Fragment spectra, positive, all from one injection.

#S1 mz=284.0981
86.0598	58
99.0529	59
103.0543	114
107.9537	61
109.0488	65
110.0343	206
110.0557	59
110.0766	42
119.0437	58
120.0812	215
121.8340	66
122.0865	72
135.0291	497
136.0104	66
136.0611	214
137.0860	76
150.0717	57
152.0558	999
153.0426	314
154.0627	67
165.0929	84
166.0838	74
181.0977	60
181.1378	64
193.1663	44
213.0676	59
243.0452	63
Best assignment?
Ion C10H14N5O5+, likely [M+H]+ of C10H13N5O5; structure open. (p = 1.00). Observed at 0.7 min.
Structure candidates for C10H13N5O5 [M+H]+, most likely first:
Guanosine, Nc1nc2c(ncn2C2OC(CO)C(O)C2O)c(=O)[nH]1 0.27
Nc1nc2c(ncn2CC2OC(O)C(O)C2O)c(=O)[nH]1 0.05
Crotonoside, Nc1nc(O)nc2c1ncn2C1OC(CO)C(O)C1O 0.04
Nc1[nH]c(=O)nc2c1ncn2C1(O)C(O)COC1CO 0.03
Nc1nc2c(ncn2C2(O)COC(CO)C2O)c(=O)[nH]1 0.03
not listed 0.58
Fragment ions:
181.0977 C9H13N2O2+ (CHN3O3 lost)
152.0558 C5H6N5O+ (C5H8O4 lost)
120.0812 C8H10N+ (C2H4N4O5 lost)
119.0437 C3H7N2O3+ (C7H7N3O2 lost)
110.0343 C4H4N3O+ (C6H10N2O4 lost)
109.0488 C3H9O4+ (C7H5N5O lost)
86.0598 C4H8NO+ (C6H6N4O4 lost)

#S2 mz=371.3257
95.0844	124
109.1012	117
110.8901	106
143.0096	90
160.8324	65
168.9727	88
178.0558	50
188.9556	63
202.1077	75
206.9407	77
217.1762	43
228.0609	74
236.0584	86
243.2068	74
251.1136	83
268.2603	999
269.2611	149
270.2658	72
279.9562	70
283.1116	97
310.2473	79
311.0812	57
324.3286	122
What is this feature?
Composition C21H43N2O3+; not identified further. (p = 0.98). Observed at 6.1 min.
Fragment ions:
268.2603 C17H34NO+ (C4H9NO2 lost)
243.2068 C13H27N2O2+ (C8H16O lost)
109.1012 C8H13+
95.0844 C7H11+

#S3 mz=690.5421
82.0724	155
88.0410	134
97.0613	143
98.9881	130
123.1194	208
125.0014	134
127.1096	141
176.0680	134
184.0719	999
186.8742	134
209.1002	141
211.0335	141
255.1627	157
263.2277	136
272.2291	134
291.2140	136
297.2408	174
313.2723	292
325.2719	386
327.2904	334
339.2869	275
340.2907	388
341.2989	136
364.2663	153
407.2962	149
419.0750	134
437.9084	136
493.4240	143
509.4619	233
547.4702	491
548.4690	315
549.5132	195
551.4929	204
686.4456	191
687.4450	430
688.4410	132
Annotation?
Level 3: PC O-30:1 | C38H76NO7P | [M+H]+. Observed at 9.0 min.
Fragment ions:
547.4702 C35H63O4+ (C3H14NO3P lost)
493.4240 C31H57O4+ (C7H20NO3P lost)
339.2869 C21H39O3+
325.2719 C20H37O3+
313.2723 C19H37O3+
297.2408 C18H33O3+
184.0719 C5H15NO4P+

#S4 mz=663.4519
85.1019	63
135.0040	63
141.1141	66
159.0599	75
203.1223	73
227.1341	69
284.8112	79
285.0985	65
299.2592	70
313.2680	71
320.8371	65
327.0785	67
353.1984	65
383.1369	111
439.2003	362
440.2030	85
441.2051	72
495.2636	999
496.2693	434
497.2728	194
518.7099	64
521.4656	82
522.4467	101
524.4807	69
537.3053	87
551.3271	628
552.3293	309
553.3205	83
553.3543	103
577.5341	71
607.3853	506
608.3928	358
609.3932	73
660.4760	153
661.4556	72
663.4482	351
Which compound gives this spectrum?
[M+H]+ of C42H63O4P. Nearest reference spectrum Tris(2,4-di-tert-butylphenyl)phosphate, CC(C)(C)c1ccc(OP(=O)(Oc2ccc(C(C)(C)C)cc2C(C)(C)C)Oc2ccc(C(C)(C)C)cc2C(C)(C)C)c(C(C)(C)C)c1; the fit is partial, so an isomer is as likely. (Organic acids and derivatives > Organic phosphoric acids and derivatives). Observed at 9.6 min.
Fragment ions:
663.4482 C42H64O4P+ precursor
551.3271 C34H48O4P+ (C8H16 lost)
495.2636 C30H40O4P+ (C12H24 lost)
439.2003 C26H32O4P+
383.1369 C22H24O4P+

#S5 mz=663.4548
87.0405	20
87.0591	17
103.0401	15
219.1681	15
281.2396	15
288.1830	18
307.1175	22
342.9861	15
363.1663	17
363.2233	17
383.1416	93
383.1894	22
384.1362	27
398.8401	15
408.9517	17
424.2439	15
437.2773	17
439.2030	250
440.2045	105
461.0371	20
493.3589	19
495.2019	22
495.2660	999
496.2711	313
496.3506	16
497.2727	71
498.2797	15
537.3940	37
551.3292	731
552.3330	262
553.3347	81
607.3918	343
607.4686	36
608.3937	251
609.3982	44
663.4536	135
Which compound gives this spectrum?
[M+H]+, C42H63O4P, CC(C)(C)c1ccc(OP(=O)(Oc2ccc(C(C)(C)C)cc2C(C)(C)C)Oc2ccc(C(C)(C)C)cc2C(C)(C)C)c(C(C)(C)C)c1, Tris(2,4-di-tert-butylphenyl)phosphate [level 2]. Belongs to Organic acids and derivatives > Organic phosphoric acids and derivatives. Observed at 13.0 min.
Fragment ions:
663.4536 C42H64O4P+ precursor
607.3918 C38H56O4P+ (C4H8 lost)
551.3292 C34H48O4P+ (C8H16 lost)
495.2660 C30H40O4P+ (C12H24 lost)
439.2030 C26H32O4P+
383.1416 C22H24O4P+

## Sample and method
Organism listed for the study: Homo sapiens
Acquired on: maXis
Study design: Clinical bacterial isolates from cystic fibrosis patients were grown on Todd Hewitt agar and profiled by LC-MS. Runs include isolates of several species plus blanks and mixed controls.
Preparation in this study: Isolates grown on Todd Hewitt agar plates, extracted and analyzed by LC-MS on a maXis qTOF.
Sample metadata: material: clinical isolate from cystic fibrosis patient; medium: Todd Hewitt agar
Title: CF Strains Todd Hewitt Agar
Keywords: Cystic fibrosis, bacterial isolates
